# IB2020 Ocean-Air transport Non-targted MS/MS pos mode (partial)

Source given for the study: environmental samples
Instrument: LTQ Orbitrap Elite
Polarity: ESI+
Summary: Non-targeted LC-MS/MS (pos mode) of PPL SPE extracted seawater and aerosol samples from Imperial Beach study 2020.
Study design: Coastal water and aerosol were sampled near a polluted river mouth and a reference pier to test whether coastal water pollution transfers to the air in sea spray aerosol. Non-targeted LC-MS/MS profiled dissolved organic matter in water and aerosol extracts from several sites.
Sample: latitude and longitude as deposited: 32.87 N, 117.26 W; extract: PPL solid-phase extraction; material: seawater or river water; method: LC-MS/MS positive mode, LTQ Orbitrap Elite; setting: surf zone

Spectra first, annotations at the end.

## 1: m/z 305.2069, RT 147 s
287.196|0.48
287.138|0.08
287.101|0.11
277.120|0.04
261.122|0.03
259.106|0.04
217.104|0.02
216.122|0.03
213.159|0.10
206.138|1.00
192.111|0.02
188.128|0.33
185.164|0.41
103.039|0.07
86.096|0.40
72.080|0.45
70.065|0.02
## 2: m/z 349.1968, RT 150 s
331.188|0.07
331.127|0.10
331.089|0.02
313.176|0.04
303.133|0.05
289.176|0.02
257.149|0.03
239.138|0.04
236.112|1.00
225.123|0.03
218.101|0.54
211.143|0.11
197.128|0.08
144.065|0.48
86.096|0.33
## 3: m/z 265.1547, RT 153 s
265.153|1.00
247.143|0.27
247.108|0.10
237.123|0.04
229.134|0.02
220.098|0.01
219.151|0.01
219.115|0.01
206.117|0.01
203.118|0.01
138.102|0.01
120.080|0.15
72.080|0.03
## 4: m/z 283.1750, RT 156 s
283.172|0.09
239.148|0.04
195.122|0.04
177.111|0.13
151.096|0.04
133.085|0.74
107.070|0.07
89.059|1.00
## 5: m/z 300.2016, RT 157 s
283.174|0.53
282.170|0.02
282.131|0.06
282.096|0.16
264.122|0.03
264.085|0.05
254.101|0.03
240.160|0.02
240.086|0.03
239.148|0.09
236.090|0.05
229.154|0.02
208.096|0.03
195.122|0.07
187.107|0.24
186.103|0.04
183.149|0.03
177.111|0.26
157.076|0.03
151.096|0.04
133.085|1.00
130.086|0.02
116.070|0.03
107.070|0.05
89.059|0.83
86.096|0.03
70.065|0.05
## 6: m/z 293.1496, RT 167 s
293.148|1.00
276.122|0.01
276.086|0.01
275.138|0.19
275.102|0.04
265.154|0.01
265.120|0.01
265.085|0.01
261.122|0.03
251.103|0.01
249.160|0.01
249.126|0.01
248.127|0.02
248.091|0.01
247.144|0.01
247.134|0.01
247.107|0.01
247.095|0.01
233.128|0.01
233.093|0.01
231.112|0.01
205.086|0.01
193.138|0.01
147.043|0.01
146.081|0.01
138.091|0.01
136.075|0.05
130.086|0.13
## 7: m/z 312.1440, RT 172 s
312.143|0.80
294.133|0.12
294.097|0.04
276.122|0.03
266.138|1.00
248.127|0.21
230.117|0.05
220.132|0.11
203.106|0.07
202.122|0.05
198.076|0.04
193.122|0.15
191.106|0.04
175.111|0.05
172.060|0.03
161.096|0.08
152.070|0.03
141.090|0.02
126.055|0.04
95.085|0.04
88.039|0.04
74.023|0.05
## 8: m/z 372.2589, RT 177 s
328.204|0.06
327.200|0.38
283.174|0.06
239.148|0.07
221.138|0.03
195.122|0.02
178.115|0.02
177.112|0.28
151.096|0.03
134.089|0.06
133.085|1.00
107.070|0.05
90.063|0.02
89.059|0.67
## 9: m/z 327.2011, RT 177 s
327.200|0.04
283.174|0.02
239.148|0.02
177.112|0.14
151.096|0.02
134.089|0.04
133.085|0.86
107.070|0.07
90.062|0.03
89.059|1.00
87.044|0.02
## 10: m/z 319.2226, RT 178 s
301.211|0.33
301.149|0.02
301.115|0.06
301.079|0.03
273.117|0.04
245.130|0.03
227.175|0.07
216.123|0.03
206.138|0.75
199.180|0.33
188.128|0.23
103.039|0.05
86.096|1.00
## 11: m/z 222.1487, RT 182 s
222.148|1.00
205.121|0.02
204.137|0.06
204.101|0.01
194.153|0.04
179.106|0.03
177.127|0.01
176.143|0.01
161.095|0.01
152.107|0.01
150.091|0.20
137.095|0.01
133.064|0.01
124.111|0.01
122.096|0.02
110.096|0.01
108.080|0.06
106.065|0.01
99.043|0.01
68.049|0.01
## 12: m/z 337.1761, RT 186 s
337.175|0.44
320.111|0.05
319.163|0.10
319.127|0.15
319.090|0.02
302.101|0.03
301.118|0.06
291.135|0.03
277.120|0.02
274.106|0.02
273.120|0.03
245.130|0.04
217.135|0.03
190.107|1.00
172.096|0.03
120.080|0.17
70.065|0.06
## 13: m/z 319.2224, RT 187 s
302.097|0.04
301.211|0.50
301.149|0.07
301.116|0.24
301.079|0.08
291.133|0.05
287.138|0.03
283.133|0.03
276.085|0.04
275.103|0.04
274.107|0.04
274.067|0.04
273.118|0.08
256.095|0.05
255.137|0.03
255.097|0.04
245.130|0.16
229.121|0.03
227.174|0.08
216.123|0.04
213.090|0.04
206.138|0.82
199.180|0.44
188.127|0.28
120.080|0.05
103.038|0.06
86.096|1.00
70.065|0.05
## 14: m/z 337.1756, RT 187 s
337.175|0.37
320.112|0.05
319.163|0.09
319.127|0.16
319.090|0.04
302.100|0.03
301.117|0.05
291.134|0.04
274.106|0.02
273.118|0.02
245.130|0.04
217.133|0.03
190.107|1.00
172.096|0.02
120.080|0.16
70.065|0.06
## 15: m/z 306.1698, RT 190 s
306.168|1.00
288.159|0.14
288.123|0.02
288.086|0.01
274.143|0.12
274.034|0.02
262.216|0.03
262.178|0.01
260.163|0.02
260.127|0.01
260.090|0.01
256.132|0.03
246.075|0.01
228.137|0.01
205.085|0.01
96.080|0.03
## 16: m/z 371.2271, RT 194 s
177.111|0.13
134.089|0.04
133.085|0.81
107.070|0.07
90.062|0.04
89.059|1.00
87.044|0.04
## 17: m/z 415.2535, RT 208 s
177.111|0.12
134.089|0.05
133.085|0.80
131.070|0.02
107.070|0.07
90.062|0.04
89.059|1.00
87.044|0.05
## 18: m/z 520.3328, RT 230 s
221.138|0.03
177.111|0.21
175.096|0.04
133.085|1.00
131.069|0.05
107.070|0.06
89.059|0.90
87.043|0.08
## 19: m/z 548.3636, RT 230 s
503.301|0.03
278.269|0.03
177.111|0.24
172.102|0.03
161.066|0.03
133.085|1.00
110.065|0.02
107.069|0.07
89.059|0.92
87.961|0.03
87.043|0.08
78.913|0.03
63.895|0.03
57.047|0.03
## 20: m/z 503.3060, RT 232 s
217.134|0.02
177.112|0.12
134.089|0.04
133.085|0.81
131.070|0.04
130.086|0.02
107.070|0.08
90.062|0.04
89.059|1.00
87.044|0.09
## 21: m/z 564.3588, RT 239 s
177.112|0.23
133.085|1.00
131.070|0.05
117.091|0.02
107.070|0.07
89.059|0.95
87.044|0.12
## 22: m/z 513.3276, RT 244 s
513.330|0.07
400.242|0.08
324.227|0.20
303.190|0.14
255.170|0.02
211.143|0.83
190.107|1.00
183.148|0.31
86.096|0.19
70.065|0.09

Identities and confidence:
1 (305.2069): Ion C14H29N2O5+, likely [M+H]+ of C14H28N2O5; structure open. Class: Carboxylic acids and derivatives.
Assigned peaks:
  287.196 C14H27N2O4+
  213.159 C11H21N2O2+
  206.138 C9H20NO4+
  188.128 C9H18NO3+
  185.164 C10H21N2O+
  103.039 C4H7O3+
  86.096 C5H12N+
  72.080 C4H10N+
2 (349.1968): Tentative composition C15H29N2O7+.
Assigned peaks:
  239.138 C12H19N2O3+
  236.112 C9H18NO6+
  218.101 C9H16NO5+
  211.143 C11H19N2O2+
  197.128 C10H17N2O2+
  144.065 C6H10NO3+
  86.096 C5H12N+
3 (265.1547): The ion is C14H21N2O3+.
Assigned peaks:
  265.153 C14H21N2O3+ precursor
  247.143 C14H19N2O2+
  237.123 C12H17N2O3+
  120.080 C8H10N+
  72.080 C4H10N+
4 (283.1750): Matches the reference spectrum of Hexaethylene glycol. Formula C12H26O7, ion [M+H]+, structure OCCOCCOCCOCCOCCOCCO. May be an in-source fragment of 5.
Assigned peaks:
  283.172 C12H27O7+ precursor
  239.148 C10H23O6+
  195.122 C8H19O5+
  177.111 C8H17O4+
  151.096 C6H15O4+
  133.085 C6H13O3+
  89.059 C4H9O2+
5 (300.2016): [M+NH4]+ of C12H26O7: Hexaethylene glycol, OCCOCCOCCOCCOCCOCCO. Class: Organooxygen compounds.
Structure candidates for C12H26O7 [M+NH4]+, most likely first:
  Hexaethylene glycol, OCCOCCOCCOCCOCCOCCO (0.92)
  none of these (0.08)
Assigned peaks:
  283.174 C12H27O7+
  239.148 C10H23O6+
  195.122 C8H19O5+
  151.096 C6H15O4+
  133.085 C6H13O3+
  107.070 C4H11O3+
  89.059 C4H9O2+
6 (293.1496): Tentative composition C15H21N2O4+.
Assigned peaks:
  293.148 C15H21N2O4+ precursor
  276.122 C15H18NO4+
  275.138 C15H19N2O3+
  265.154 C14H21N2O3+
  261.122 C14H17N2O3+
  248.127 C14H18NO3+
  247.107 C13H15N2O3+
  233.128 C13H17N2O2+
  231.112 C13H15N2O2+
  146.081 C6H12NO3+
  136.075 C8H10NO+
  130.086 C6H12NO2+
7 (312.1440): Level 2: 3-Pyrrolidineacetic acid, 2-carboxy-4-[(1Z,3E,5R)-5-carboxy-1-methyl-1,3-hexadien-1-yl]-, (2S,3S,4S)- | C15H21NO6 | [M+H]+ | CC(=CC=CC(C)C(=O)O)C1CNC(C(=O)O)C1CC(=O)O A positional isomer or stereoisomer could give the same spectrum.
Assigned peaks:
  312.143 C15H22NO6+ precursor
  294.133 C15H20NO5+
  266.138 C14H20NO4+
  248.127 C14H18NO3+
  230.117 C14H16NO2+
  220.132 C13H18NO2+
  203.106 C13H15O2+
  202.122 C13H16NO+
  198.076 C9H12NO4+
  193.122 C12H17O2+
  191.106 C12H15O2+
  175.111 C12H15O+
  172.060 C7H10NO4+
  161.096 C11H13O+
  152.070 C8H10NO2+
  141.090 C8H13O2+
  126.055 C6H8NO2+
  95.085 C7H11+
  88.039 C3H6NO2+
  74.023 C2H4NO2+
8 (372.2589): Ion C16H38NO8+, likely [M+NH4]+ of C16H34O8; structure open.
Structure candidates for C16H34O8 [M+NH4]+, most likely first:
  CCOCCOCCOCCOCCOCCOCCOCCO (0.30)
  none of these (0.70)
Assigned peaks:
  327.200 C14H31O8+
  283.174 C12H27O7+
  239.148 C10H23O6+
  177.112 C8H17O4+
  133.085 C6H13O3+
  107.070 C4H11O3+
  89.059 C4H9O2+
9 (327.2011): The ion is C14H31O8+.
Assigned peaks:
  327.200 C14H31O8+ precursor
  177.112 C8H17O4+
  133.085 C6H13O3+
  107.070 C4H11O3+
  89.059 C4H9O2+
10 (319.2226): Ion C15H31N2O5+, likely [M+H]+ of C15H30N2O5; structure open.
Assigned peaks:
  301.211 C15H29N2O4+
  227.175 C12H23N2O2+
  206.138 C9H20NO4+
  199.180 C11H23N2O+
  188.128 C9H18NO3+
  103.039 C4H7O3+
  86.096 C5H12N+
11 (222.1487): The ion is C13H20NO2+.
Assigned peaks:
  222.148 C13H20NO2+ precursor
  205.121 C13H17O2+
  204.137 C13H18NO+
  194.153 C12H20NO+
  179.106 C11H15O2+
  150.091 C9H12NO+
  122.096 C8H12N+
  110.096 C7H12N+
  108.080 C7H10N+
  106.065 C7H8N+
  68.049 C4H6N+
12 (337.1761): Ion C17H25N2O5+, likely [M+H]+ of C17H24N2O5; structure open.
Structure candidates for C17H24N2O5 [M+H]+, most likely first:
  NC(Cc1ccccc1)C(=O)N1CCCC1C(=O)OCC(O)CO (in silico) (0.23)
  none of these (0.77)
Assigned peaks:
  337.175 C17H25N2O5+ precursor
  319.163 C17H23N2O4+
  190.107 C8H16NO4+
  120.080 C8H10N+
  70.065 C4H8N+
13 (319.2224): Ion C15H31N2O5+, likely [M+H]+ of C15H30N2O5; structure open. Class: Carboxylic acids and derivatives.
Assigned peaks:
  301.211 C15H29N2O4+
  227.174 C12H23N2O2+
  216.123 C10H18NO4+
  206.138 C9H20NO4+
  199.180 C11H23N2O+
  188.127 C9H18NO3+
  120.080 C8H10N+
  103.038 C4H7O3+
  86.096 C5H12N+
  70.065 C4H8N+
14 (337.1756): Ion C17H25N2O5+, likely [M+H]+ of C17H24N2O5; structure open.
Structure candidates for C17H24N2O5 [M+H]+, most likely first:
  NC(Cc1ccccc1)C(=O)N1CCCC1C(=O)OCC(O)CO (in silico) (0.23)
  none of these (0.77)
Assigned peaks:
  337.175 C17H25N2O5+ precursor
  319.163 C17H23N2O4+
  190.107 C8H16NO4+
  120.080 C8H10N+
  70.065 C4H8N+
15 (306.1698): Ion C17H24NO4+, likely [M+H]+ of C17H23NO4; structure open.
Structure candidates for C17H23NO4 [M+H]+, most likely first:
  COC1CC=C2CCN3CCCC4(O)COC(=O)C=C4C23C1 (0.21)
  COC1CC=C2CCN3CCCC4(CO)OC(=O)C=C4C23C1 (0.06)
  CCC1=CC2CC3(OC(=O)C=C13)C1CCC(C(OC)OC)N21 (0.04)
  COC(=O)CCC1CC2=CC(=O)OC23CC1N1CCCCC13 (in silico) (0.03)
  none of these (0.66)
Assigned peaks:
  306.168 C17H24NO4+ precursor
  288.159 C17H22NO3+
  274.143 C16H20NO3+
  262.178 C16H24NO2+
  260.163 C16H22NO2+
  260.127 C15H18NO3+
  256.132 C16H18NO2+
  228.137 C15H18NO+
  205.085 C12H13O3+
  96.080 C6H10N+
16 (371.2271): The ion is C16H35O9+.
Assigned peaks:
  177.111 C8H17O4+
  133.085 C6H13O3+
  107.070 C4H11O3+
  89.059 C4H9O2+
17 (415.2535): C18H38O10, [M+H]+: Nonaethylene glycol or an isomer (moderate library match). OCCOCCOCCOCCOCCOCCOCCOCCOCCO.
Assigned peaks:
  177.111 C8H17O4+
  133.085 C6H13O3+
  131.070 C6H11O3+
  107.070 C4H11O3+
  89.059 C4H9O2+
  87.044 C4H7O2+
18 (520.3328): Level 2: undecaethylene glycol | C22H46O12 | [M+NH4]+ | OCCOCCOCCOCCOCCOCCOCCOCCOCCOCCOCCO.
Assigned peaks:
  221.138 C10H21O5+
  177.111 C8H17O4+
  175.096 C8H15O4+
  133.085 C6H13O3+
  131.069 C6H11O3+
  89.059 C4H9O2+
  87.043 C4H7O2+
19 (548.3636): Ion C24H54NO12+, likely [M+NH4]+ of C24H50O12; structure open. Class: Organooxygen compounds.
Structure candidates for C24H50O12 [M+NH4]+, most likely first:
  CCOCCOCCOCCOCCOCCOCCOCCOCCOCCOCCOCCO (in silico) (0.13)
  none of these (0.87)
Assigned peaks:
  177.111 C8H17O4+
  133.085 C6H13O3+
  107.069 C4H11O3+
  89.059 C4H9O2+
  87.043 C4H7O2+
20 (503.3060): Neutral formula C22H46O12 ([M+H]+); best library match undecaethylene glycol, SMILES OCCOCCOCCOCCOCCOCCOCCOCCOCCOCCOCCO.
Assigned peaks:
  177.112 C8H17O4+
  133.085 C6H13O3+
  131.070 C6H11O3+
  107.070 C4H11O3+
  89.059 C4H9O2+
  87.044 C4H7O2+
21 (564.3588): [M+NH4]+ of C24H50O13. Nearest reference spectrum dodecaethylene glycol, OCCOCCOCCOCCOCCOCCOCCOCCOCCOCCOCCOCCO; the fit is partial, so an isomer is as likely.
Assigned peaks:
  177.112 C8H17O4+
  133.085 C6H13O3+
  131.070 C6H11O3+
  117.091 C6H13O2+
  89.059 C4H9O2+
  87.044 C4H7O2+
22 (513.3276): C23H47F2N4O4S+ fits the precursor and fragments; [M+H]+ of C23H46F2N4O4S. Structure not assigned.
Assigned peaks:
  513.330 C23H47F2N4O4S+ precursor
  324.227 C15H32F2N3S+
  303.190 C20H25F2+
  211.143 C11H19N2O2+
  190.107 C8H16NO4+
  183.148 C10H19N2O+
  86.096 C5H12N+
  70.065 C4H8N+
